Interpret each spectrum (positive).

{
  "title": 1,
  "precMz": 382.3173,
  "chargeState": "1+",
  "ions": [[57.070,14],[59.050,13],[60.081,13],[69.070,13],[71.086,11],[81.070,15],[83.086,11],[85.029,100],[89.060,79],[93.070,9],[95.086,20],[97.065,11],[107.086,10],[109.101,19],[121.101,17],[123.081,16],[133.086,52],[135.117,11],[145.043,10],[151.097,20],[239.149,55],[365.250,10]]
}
C19H44NO6+; most likely C19H40O6 as [M+NH4]+. No structure assigned. (p = 0.93). It comes off at 289 s.
Fragment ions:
57.070 C4H9+
59.050 C3H7O+
69.070 C5H9+
71.086 C5H11+
81.070 C6H9+
83.086 C6H11+
85.029 C4H5O2+
89.060 C4H9O2+
93.070 C7H9+
95.086 C7H11+
97.065 C6H9O+
107.086 C8H11+
109.101 C8H13+
121.101 C9H13+
123.081 C8H11O+
133.086 C6H13O3+
135.117 C10H15+
151.097 C6H15O4+
239.149 C10H23O6+ (C9H21N lost)
Possible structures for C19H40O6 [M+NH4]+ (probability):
CCCCCCCC(C)OCCOCCOCCOCCOCCO: 17%
3,6,9,12,15-Pentaoxatetracosan-1-ol, CCCCCCCCCOCCOCCOCCOCCOCCO: 6%
CCCCCCC(CC)OCCOCCOCCOCCOCCO: 5%
none of these: 72%

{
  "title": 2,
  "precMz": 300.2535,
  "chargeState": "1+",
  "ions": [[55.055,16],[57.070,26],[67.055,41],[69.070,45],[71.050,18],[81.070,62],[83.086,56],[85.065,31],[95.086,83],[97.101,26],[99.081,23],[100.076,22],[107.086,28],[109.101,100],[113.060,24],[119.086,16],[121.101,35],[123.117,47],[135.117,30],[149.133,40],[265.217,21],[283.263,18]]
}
Ion formula C17H34NO3+; adduct and structure open. (p = 1.00). It comes off at 289 s.
Fragment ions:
55.055 C4H7+
57.070 C4H9+
67.055 C5H7+
69.070 C5H9+
71.050 C4H7O+
81.070 C6H9+
83.086 C6H11+
85.065 C5H9O+
95.086 C7H11+
97.101 C7H13+
99.081 C6H11O+
107.086 C8H11+ (C9H23NO3 lost)
109.101 C8H13+ (C9H21NO3 lost)
113.060 C6H9O2+ (C11H25NO lost)
119.086 C9H11+ (C8H23NO3 lost)
121.101 C9H13+ (C8H21NO3 lost)
123.117 C9H15+ (C8H19NO3 lost)
135.117 C10H15+ (C7H19NO3 lost)
149.133 C11H17+ (C6H17NO3 lost)
265.217 C17H29O2+ (H2O + NH3 lost)

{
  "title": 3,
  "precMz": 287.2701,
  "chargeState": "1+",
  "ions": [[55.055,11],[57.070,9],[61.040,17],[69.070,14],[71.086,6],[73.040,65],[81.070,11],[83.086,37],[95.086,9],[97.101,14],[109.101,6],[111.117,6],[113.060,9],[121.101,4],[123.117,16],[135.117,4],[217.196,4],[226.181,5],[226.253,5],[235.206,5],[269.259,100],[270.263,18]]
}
C16H35N2O2+; most likely C16H34N2O2 as [M+H]+. No structure assigned. (p = 0.80). It comes off at 290 s.
Fragment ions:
55.055 C4H7+
57.070 C4H9+
69.070 C5H9+
71.086 C5H11+
73.040 C2H5N2O+
81.070 C6H9+
83.086 C6H11+
95.086 C7H11+ (C9H24N2O2 lost)
97.101 C7H13+ (C9H22N2O2 lost)
109.101 C8H13+ (C8H22N2O2 lost)
111.117 C8H15+ (C8H20N2O2 lost)
113.060 C6H9O2+ (C10H26N2 lost)
121.101 C9H13+ (C7H22N2O2 lost)
123.117 C9H15+ (C7H20N2O2 lost)
226.253 C15H32N+ (CH3NO2 lost)
269.259 C16H33N2O+ (H2O lost)

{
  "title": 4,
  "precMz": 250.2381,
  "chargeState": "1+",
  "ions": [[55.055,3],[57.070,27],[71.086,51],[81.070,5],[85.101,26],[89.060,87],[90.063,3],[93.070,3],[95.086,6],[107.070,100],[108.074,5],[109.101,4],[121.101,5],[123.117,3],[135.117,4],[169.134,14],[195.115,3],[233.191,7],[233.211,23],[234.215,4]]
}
C13H32NO3+; most likely C13H28O3 as [M+NH4]+. No structure assigned. (p = 0.97). It comes off at 294 s.
Fragment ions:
57.070 C4H9+ (C9H23NO3 lost)
71.086 C5H11+ (C8H21NO3 lost)
81.070 C6H9+ (C7H23NO3 lost)
85.101 C6H13+ (C7H19NO3 lost)
95.086 C7H11+ (C6H21NO3 lost)
107.070 C4H11O3+ (C9H21N lost)
121.101 C9H13+ (C4H19NO3 lost)
233.211 C13H29O3+ (NH3 lost)
Possible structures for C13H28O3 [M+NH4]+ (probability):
2-(2-nonoxyethoxy)ethanol, CCCCCCCCCOCCOCCO: 41%
2-[2-(7-methyloctoxy)ethoxy]ethanol, CC(C)CCCCCCOCCOCCO: 9%
2-[2-(6-methyloctoxy)ethoxy]ethanol, CCC(C)CCCCCOCCOCCO: 4%
none of these: 46%

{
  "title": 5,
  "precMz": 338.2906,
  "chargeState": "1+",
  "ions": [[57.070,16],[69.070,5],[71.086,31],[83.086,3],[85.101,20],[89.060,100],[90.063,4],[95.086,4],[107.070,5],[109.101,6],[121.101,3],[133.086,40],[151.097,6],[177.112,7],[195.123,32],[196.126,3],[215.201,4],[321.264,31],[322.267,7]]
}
C17H40NO5+; most likely C17H36O5 as [M+NH4]+. No structure assigned. (p = 0.98). It comes off at 295 s.
Fragment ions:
57.070 C4H9+
69.070 C5H9+
71.086 C5H11+
85.101 C6H13+
95.086 C7H11+
107.070 C4H11O3+
109.101 C8H13+
151.097 C6H15O4+ (C11H25NO lost)
195.123 C8H19O5+ (C9H21N lost)
321.264 C17H37O5+ (NH3 lost)
Possible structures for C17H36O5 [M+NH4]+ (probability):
2-[2-[2-(2-nonoxyethoxy)ethoxy]ethoxy]ethanol, CCCCCCCCCOCCOCCOCCOCCO: 29%
2-[2-[2-[2-(7-methyloctoxy)ethoxy]ethoxy]ethoxy]ethanol, CC(C)CCCCCCOCCOCCOCCOCCO: 18%
2-[2-[2-[2-(6-methyloctoxy)ethoxy]ethoxy]ethoxy]ethanol, CCC(C)CCCCCOCCOCCOCCOCCO: 9%
none of these: 44%

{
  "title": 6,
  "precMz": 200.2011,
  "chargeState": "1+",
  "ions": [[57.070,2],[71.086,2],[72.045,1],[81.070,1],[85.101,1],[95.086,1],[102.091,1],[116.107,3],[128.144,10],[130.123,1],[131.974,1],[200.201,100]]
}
Best structure, with high confidence: N,N-Dimethyldecanamide, CCCCCCCCCC(=O)N(C)C (C12H25NO, [M+H]+). (p = 0.97). It comes off at 296 s.
Fragment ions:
57.070 C4H9+ from *CCCC
71.086 C5H11+ from *CCCCC
72.045 C3H6NO+ (C9H20 lost)
81.070 C6H9+ (C6H17NO lost)
85.101 C6H13+ from *CCCCCC
95.086 C7H11+ (C5H15NO lost)
102.091 C5H12NO+ from *CCC(=O)N(C)C
116.107 C6H14NO+ from *CCCC(=O)N(C)C
128.144 C8H18N+ (C4H8O lost)
130.123 C7H16NO+ from *CCCCC(=O)N(C)C
200.201 precursor
Possible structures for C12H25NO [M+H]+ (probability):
N,N-Dimethyldecanamide, CCCCCCCCCC(=O)N(C)C: 97%
none of these: 3%

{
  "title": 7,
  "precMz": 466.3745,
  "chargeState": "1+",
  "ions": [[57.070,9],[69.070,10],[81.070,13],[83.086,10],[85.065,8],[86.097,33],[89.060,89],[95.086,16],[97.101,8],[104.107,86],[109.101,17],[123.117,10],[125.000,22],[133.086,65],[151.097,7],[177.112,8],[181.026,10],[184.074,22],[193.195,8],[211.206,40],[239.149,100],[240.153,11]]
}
Ion formula C24H52NO7+; adduct and structure open. (p = 0.96). It comes off at 297 s.
Fragment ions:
57.070 C4H9+
69.070 C5H9+
81.070 C6H9+
83.086 C6H11+
85.065 C5H9O+
95.086 C7H11+
97.101 C7H13+
109.101 C8H13+
123.117 C9H15+
151.097 C6H15O4+
184.074 C9H12O4+•
193.195 C14H25+
211.206 C14H27O+
239.149 C10H23O6+

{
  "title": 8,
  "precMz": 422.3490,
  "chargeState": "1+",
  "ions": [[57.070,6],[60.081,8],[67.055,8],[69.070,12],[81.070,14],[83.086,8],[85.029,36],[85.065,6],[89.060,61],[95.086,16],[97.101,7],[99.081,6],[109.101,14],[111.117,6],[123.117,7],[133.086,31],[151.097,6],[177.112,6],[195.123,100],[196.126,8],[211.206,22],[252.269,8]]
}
C22H48NO6+; most likely C22H44O6 as [M+NH4]+. No structure assigned. (p = 0.92). It comes off at 297 s.
Fragment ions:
57.070 C4H9+
67.055 C5H7+
69.070 C5H9+
81.070 C6H9+
83.086 C6H11+
85.029 C4H5O2+
85.065 C5H9O+
95.086 C7H11+
97.101 C7H13+
99.081 C6H11O+
109.101 C8H13+
111.117 C8H15+
123.117 C9H15+
151.097 C6H15O4+
195.123 C8H19O5+
211.206 C14H27O+

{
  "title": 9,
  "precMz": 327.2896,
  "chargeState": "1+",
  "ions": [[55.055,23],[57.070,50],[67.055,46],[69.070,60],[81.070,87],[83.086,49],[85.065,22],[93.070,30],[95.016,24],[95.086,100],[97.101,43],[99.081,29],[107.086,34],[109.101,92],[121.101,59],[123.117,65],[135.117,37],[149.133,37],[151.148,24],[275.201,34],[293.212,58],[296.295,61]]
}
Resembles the [M+H]+ spectrum of FA 18:1 (m/z 283.2632); the precursor differs by +C2H4O. So [M+H]+ of C20H38O3. The formula is firmer than the structure. It comes off at 300 s.
Fragment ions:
55.055 C4H7+
57.070 C4H9+
67.055 C5H7+
69.070 C5H9+
81.070 C6H9+
83.086 C6H11+
85.065 C5H9O+
93.070 C7H9+
95.086 C7H11+
97.101 C7H13+
99.081 C6H11O+
107.086 C8H11+
109.101 C8H13+
121.101 C9H13+
123.117 C9H15+
135.117 C10H15+ (C10H24O3 lost)
149.133 C11H17+ (C9H22O3 lost)
151.148 C11H19+ (C9H20O3 lost)

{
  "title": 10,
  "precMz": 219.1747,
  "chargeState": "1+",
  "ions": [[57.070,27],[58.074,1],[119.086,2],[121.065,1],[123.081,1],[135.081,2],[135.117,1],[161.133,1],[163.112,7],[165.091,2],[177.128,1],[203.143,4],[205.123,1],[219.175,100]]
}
C15H23O+; most likely C15H22O as [M+H]+. No structure assigned. (p = 0.93). It comes off at 301 s.
Fragment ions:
57.070 C4H9+ (C11H14O lost)
119.086 C9H11+ (C6H12O lost)
121.065 C8H9O+ (C7H14 lost)
123.081 C8H11O+ (C7H12 lost)
135.081 C9H11O+ (C6H12 lost)
161.133 C12H17+ (C3H6O lost)
163.112 C11H15O+ (C4H8 lost)
177.128 C12H17O+ (C3H6 lost)
203.143 C14H19O+ (CH4 lost)
219.175 precursor
Possible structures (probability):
3,5-Di-tert-butylbenzaldehyde, CC(C)(C)c1cc(C=O)cc(C(C)(C)C)c1 as [M+H]+: 35%
3,5-Di-tert-butyl-4-hydroxybenzyl alcohol, CC(C)(C)c1cc(CO)cc(C(C)(C)C)c1O as [M+H-H2O]+: 8%
none of these: 57%

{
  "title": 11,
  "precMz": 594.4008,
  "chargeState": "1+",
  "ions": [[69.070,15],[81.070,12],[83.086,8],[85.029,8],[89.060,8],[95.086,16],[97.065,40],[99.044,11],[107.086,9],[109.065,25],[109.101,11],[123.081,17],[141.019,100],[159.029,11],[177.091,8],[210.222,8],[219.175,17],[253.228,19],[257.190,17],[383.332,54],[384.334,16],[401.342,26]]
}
C33H56NO8+; most likely C33H52O8 as [M+NH4]+. No structure assigned. Likely class: Steroids and steroid derivatives. (p = 0.95). It comes off at 301 s.
Fragment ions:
69.070 C5H9+
81.070 C6H9+
83.086 C6H11+
85.029 C4H5O2+
95.086 C7H11+
97.065 C6H9O+
99.044 C5H7O2+
107.086 C8H11+
109.065 C7H9O+
109.101 C8H13+
123.081 C8H11O+
141.019 C6H5O4+
159.029 C6H7O5+
177.091 C11H13O2+
210.222 C14H28N+
219.175 C15H23O+
257.190 C18H25O+
383.332 C27H43O+
401.342 C27H45O2+ (C6H11NO6 lost)

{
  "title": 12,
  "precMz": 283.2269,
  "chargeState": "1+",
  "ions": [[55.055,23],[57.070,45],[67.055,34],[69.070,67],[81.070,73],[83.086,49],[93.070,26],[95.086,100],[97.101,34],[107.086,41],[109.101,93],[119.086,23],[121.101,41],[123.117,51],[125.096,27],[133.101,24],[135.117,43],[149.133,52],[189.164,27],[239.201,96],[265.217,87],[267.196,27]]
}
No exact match. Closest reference: FA 16:1 ([M+H-H2O]+ 237.2213), shifted by +46.0055 (+CH2O2). That gives C17H31O3+. The formula is firmer than the structure. It comes off at 304 s.
Fragment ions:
55.055 C4H7+
57.070 C4H9+
67.055 C5H7+
69.070 C5H9+
81.070 C6H9+
83.086 C6H11+
93.070 C7H9+ (C10H22O3 lost)
95.086 C7H11+ (C10H20O3 lost)
97.101 C7H13+ (C10H18O3 lost)
107.086 C8H11+ (C9H20O3 lost)
109.101 C8H13+ (C9H18O3 lost)
119.086 C9H11+ (C8H20O3 lost)
121.101 C9H13+ (C8H18O3 lost)
123.117 C9H15+ (C8H16O3 lost)
125.096 C8H13O+ (C9H18O2 lost)
133.101 C10H13+ (C7H18O3 lost)
135.117 C10H15+ (C7H16O3 lost)
149.133 C11H17+ (C6H14O3 lost)
265.217 C17H29O2+ (H2O lost)

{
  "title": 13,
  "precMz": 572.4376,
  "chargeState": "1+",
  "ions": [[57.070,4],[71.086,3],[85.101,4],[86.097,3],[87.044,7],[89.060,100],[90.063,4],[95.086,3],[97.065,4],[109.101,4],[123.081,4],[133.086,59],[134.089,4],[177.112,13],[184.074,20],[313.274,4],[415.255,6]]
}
C28H62NO10+; most likely C28H58O10 as [M+NH4]+. No structure assigned. (p = 0.95). It comes off at 305 s.
Fragment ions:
87.044 C4H7O2+
89.060 C4H9O2+
123.081 C8H11O+
133.086 C6H13O3+
177.112 C8H17O4+
184.074 C9H12O4+•
415.255 C18H39O10+ (C10H23N lost)
Possible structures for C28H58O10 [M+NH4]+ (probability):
CCCCCCCCCCOCCOCCOCCOCCOCCOCCOCCOCCOCCO: 49%
CC(C)CCCCCCCOCCOCCOCCOCCOCCOCCOCCOCCOCCO: 5%
none of these: 46%

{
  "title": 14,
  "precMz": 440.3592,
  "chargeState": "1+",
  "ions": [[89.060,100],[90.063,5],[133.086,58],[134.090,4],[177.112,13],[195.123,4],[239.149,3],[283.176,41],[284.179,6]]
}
C22H50NO7+; most likely C22H46O7 as [M+NH4]+. No structure assigned. (p = 0.96). It comes off at 306 s.
Fragment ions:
89.060 C4H9O2+
133.086 C6H13O3+
177.112 C8H17O4+
283.176 C12H27O7+ (C10H23N lost)
Possible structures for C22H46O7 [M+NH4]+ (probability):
CCCCCCCCCCOCCOCCOCCOCCOCCOCCO: 45%
CC(C)CCCCCCCOCCOCCOCCOCCOCCOCCO: 6%
none of these: 49%

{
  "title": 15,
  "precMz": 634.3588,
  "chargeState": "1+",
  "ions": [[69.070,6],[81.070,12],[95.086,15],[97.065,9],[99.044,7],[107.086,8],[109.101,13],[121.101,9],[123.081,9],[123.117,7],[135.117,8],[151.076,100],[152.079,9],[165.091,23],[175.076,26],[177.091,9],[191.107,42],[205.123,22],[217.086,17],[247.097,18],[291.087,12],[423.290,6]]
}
C34H52NO10+; most likely C34H48O10 as [M+NH4]+. No structure assigned. (p = 0.97). It comes off at 307 s.
Fragment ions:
69.070 C5H9+
81.070 C6H9+
95.086 C7H11+
97.065 C6H9O+
99.044 C5H7O2+
107.086 C8H11+
109.101 C8H13+
121.101 C9H13+
123.081 C8H11O+
123.117 C9H15+
135.117 C10H15+
151.076 C9H11O2+
165.091 C10H13O2+
175.076 C11H11O2+
177.091 C11H13O2+
191.107 C12H15O2+
205.123 C13H17O2+
217.086 C13H13O3+
247.097 C14H15O4+
291.087 C15H15O6+
423.290 C28H39O3+

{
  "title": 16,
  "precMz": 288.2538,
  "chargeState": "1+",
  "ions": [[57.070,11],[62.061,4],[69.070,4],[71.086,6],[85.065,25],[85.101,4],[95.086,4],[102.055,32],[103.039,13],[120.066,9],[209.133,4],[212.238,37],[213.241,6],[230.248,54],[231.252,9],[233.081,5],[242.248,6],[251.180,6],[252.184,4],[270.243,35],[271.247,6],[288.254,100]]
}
C16H34NO3+; most likely C16H33NO3 as [M+H]+. No structure assigned. (p = 0.92). It comes off at 309 s.
Fragment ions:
57.070 C4H9+
62.061 C2H8NO+
69.070 C5H9+
71.086 C5H11+
85.065 C5H9O+
85.101 C6H13+
95.086 C7H11+ (C9H23NO3 lost)
102.055 C4H8NO2+ (C12H26O lost)
103.039 C4H7O3+ (C12H27N lost)
120.066 C4H10NO3+ (C12H24 lost)
212.238 C14H30N+ (C2H4O3 lost)
230.248 C14H32NO+ (C2H2O2 lost)
242.248 C15H32NO+ (CH2O2 lost)
270.243 C16H32NO2+ (H2O lost)
288.254 precursor

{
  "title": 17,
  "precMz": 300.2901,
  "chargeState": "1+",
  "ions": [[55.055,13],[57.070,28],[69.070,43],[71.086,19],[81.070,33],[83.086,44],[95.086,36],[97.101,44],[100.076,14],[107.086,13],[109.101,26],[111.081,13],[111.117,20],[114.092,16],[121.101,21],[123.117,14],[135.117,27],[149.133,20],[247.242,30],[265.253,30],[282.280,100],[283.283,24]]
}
Ion formula C18H38NO2+; adduct and structure open. Likely class: Fatty Acyls. (p = 1.00). It comes off at 310 s.
Fragment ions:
55.055 C4H7+
57.070 C4H9+
69.070 C5H9+
71.086 C5H11+
81.070 C6H9+
83.086 C6H11+
95.086 C7H11+
97.101 C7H13+
100.076 C5H10NO+
107.086 C8H11+ (C10H27NO2 lost)
109.101 C8H13+ (C10H25NO2 lost)
111.081 C7H11O+ (C11H27NO lost)
111.117 C8H15+ (C10H23NO2 lost)
114.092 C6H12NO+ (C12H26O lost)
121.101 C9H13+ (C9H25NO2 lost)
123.117 C9H15+ (C9H23NO2 lost)
135.117 C10H15+ (C8H23NO2 lost)
149.133 C11H17+ (C7H21NO2 lost)
247.242 C18H31+ (2 H2O + NH3 lost)
265.253 C18H33O+ (H2O + NH3 lost)
282.280 C18H36NO+ (H2O lost)

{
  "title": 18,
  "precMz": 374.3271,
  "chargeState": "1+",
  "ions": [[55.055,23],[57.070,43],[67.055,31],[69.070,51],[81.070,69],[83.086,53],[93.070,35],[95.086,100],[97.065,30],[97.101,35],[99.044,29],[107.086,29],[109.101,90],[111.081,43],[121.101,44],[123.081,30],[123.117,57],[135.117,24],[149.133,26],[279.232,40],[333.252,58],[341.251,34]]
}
C21H44NO4+; most likely C21H40O4 as [M+NH4]+. No structure assigned. (p = 0.94). It comes off at 311 s.
Fragment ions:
55.055 C4H7+
57.070 C4H9+
67.055 C5H7+
69.070 C5H9+
81.070 C6H9+
83.086 C6H11+
93.070 C7H9+
95.086 C7H11+
97.065 C6H9O+
97.101 C7H13+
99.044 C5H7O2+
107.086 C8H11+
109.101 C8H13+
111.081 C7H11O+
121.101 C9H13+
123.081 C8H11O+
123.117 C9H15+
135.117 C10H15+
149.133 C11H17+
279.232 C18H31O2+ (C3H13NO2 lost)

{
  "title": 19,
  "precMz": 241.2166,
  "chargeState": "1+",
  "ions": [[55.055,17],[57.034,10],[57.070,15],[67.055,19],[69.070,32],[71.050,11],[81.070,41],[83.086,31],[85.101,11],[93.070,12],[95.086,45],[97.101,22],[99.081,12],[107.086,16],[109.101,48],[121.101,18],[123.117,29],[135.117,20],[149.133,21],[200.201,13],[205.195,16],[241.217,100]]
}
Ion formula C15H29O2+; adduct and structure open. (p = 0.99). It comes off at 313 s.
Fragment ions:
55.055 C4H7+ (C11H22O2 lost)
57.034 C3H5O+ (C12H24O lost)
57.070 C4H9+ (C11H20O2 lost)
67.055 C5H7+ (C10H22O2 lost)
69.070 C5H9+ (C10H20O2 lost)
71.050 C4H7O+ (C11H22O lost)
81.070 C6H9+ (C9H20O2 lost)
83.086 C6H11+ (C9H18O2 lost)
85.101 C6H13+ (C9H16O2 lost)
93.070 C7H9+ (C8H20O2 lost)
95.086 C7H11+ (C8H18O2 lost)
97.101 C7H13+ (C8H16O2 lost)
99.081 C6H11O+ (C9H18O lost)
107.086 C8H11+ (C7H18O2 lost)
109.101 C8H13+ (C7H16O2 lost)
121.101 C9H13+ (C6H16O2 lost)
123.117 C9H15+ (C6H14O2 lost)
205.195 C15H25+ (2 H2O lost)
241.217 precursor

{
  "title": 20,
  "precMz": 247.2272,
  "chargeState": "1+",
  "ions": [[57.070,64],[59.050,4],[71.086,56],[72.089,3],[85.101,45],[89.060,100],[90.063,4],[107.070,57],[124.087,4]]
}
Ion formula C14H31O3+; adduct and structure open. Likely class: Organooxygen compounds. (p = 1.00). It comes off at 314 s.
Fragment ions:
57.070 C4H9+ (C10H22O3 lost)
71.086 C5H11+ (C9H20O3 lost)
85.101 C6H13+ (C8H18O3 lost)
107.070 C4H11O3+ (C10H20 lost)

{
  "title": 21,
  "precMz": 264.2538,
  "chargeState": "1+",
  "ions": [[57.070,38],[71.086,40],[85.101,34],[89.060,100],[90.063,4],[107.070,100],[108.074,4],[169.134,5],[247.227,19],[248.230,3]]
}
C14H34NO3+; most likely C14H30O3 as [M+NH4]+. No structure assigned. (p = 0.97). It comes off at 314 s.
Fragment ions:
57.070 C4H9+
71.086 C5H11+ (C9H23NO3 lost)
85.101 C6H13+ (C8H21NO3 lost)
107.070 C4H11O3+ (C10H23N lost)
247.227 C14H31O3+ (NH3 lost)
Possible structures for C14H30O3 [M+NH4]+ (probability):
2-(2-decoxyethoxy)ethanol, CCCCCCCCCCOCCOCCO: 24%
2-[2-(8-methylnonoxy)ethoxy]ethanol, CC(C)CCCCCCCOCCOCCO: 8%
2-[2-(7-methylnonoxy)ethoxy]ethanol, CCC(C)CCCCCCOCCOCCO: 4%
none of these: 64%

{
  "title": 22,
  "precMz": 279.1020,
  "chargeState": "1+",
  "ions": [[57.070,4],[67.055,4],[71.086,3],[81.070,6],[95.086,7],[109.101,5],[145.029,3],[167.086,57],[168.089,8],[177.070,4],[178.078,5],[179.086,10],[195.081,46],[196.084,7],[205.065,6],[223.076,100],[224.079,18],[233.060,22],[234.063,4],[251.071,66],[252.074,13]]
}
C18H15O3+; most likely C18H14O3 as [M+H]+. No structure assigned. (p = 0.95). It comes off at 315 s.
Fragment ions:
81.070 C6H9+ (C12H6O3 lost)
167.086 C13H11+ (C5H4O3 lost)
177.070 C14H9+ (C4H6O3 lost)
179.086 C14H11+ (C4H4O3 lost)
195.081 C14H11O+ (C4H4O2 lost)
205.065 C15H9O+ (C3H6O2 lost)
223.076 C15H11O2+ (C3H4O lost)
233.060 C16H9O2+ (C2H6O lost)
251.071 C16H11O3+ (C2H4 lost)
Possible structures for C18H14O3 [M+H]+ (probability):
2-ethoxy-3-phenylnaphthalene-1,4-dione, CCOC1=C(c2ccccc2)C(=O)c2ccccc2C1=O: 34%
2-ethoxy-6-phenylnaphthalene-1,4-dione, CCOC1=CC(=O)c2cc(-c3ccccc3)ccc2C1=O: 12%
2-(4-ethoxyphenyl)naphthalene-1,4-dione, CCOc1ccc(C2=CC(=O)c3ccccc3C2=O)cc1: 5%
2-ethoxy-5-phenylnaphthalene-1,4-dione, CCOC1=CC(=O)c2c(cccc2-c2ccccc2)C1=O: 3%
none of these: 46%

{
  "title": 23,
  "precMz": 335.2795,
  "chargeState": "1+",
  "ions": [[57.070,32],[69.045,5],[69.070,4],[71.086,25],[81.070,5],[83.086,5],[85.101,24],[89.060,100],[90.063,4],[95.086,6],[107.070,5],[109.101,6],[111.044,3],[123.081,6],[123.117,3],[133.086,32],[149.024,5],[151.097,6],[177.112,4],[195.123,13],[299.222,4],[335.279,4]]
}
C18H39O5+; most likely C18H38O5 as [M+H]+. No structure assigned. Likely class: Organooxygen compounds. (p = 0.98). It comes off at 315 s.
Fragment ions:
57.070 C4H9+
71.086 C5H11+
81.070 C6H9+
83.086 C6H11+
85.101 C6H13+
95.086 C7H11+
107.070 C4H11O3+
109.101 C8H13+
123.081 C8H11O+
151.097 C6H15O4+ (C12H24O lost)
195.123 C8H19O5+ (C10H20 lost)
335.279 precursor
Possible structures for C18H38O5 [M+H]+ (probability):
2-[2-[2-(2-decoxyethoxy)ethoxy]ethoxy]ethanol, CCCCCCCCCCOCCOCCOCCOCCO: 41%
none of these: 59%

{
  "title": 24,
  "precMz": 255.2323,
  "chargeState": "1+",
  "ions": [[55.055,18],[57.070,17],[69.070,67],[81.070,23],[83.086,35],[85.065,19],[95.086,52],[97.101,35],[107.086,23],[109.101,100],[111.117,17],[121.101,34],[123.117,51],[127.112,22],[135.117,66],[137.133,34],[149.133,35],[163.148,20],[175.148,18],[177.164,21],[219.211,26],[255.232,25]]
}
Ion formula C16H31O2+; adduct and structure open. (p = 1.00). It comes off at 315 s.
Fragment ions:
55.055 C4H7+
57.070 C4H9+ (C12H22O2 lost)
69.070 C5H9+ (C11H22O2 lost)
81.070 C6H9+ (C10H22O2 lost)
83.086 C6H11+ (C10H20O2 lost)
85.065 C5H9O+ (C11H22O lost)
95.086 C7H11+ (C9H20O2 lost)
97.101 C7H13+ (C9H18O2 lost)
107.086 C8H11+ (C8H20O2 lost)
109.101 C8H13+ (C8H18O2 lost)
111.117 C8H15+ (C8H16O2 lost)
121.101 C9H13+ (C7H18O2 lost)
123.117 C9H15+ (C7H16O2 lost)
127.112 C8H15O+ (C8H16O lost)
135.117 C10H15+ (C6H16O2 lost)
137.133 C10H17+ (C6H14O2 lost)
175.148 C13H19+ (C3H12O2 lost)
177.164 C13H21+ (C3H10O2 lost)
219.211 C16H27+ (2 H2O lost)
255.232 precursor

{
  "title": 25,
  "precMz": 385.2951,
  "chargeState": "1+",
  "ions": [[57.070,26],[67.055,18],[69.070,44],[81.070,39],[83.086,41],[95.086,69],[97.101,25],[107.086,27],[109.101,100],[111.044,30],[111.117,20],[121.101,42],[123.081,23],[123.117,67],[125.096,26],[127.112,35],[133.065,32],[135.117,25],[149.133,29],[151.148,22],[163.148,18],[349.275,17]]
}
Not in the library, but it fragments like FA 18:2;O offset by +88.0524 = +C4H8O2. So [M+H]+ of C22H40O5. The scaffold is a hypothesis. It comes off at 316 s.
Fragment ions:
57.070 C4H9+
67.055 C5H7+
69.070 C5H9+
81.070 C6H9+
83.086 C6H11+
95.086 C7H11+
97.101 C7H13+
107.086 C8H11+
109.101 C8H13+
111.117 C8H15+
121.101 C9H13+
123.117 C9H15+
125.096 C8H13O+
135.117 C10H15+
149.133 C11H17+
163.148 C12H19+
349.275 C22H37O3+ (2 H2O lost)

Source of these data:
Organism or sample type: Mus musculus
Mass spectrometer: Q Exactive
Method: C18 positive mode DDA Q Exactive
Material: feces
Dataset: Maternal Infant Mouse Antibiotics
Keywords: antibiotics, milk
MassIVE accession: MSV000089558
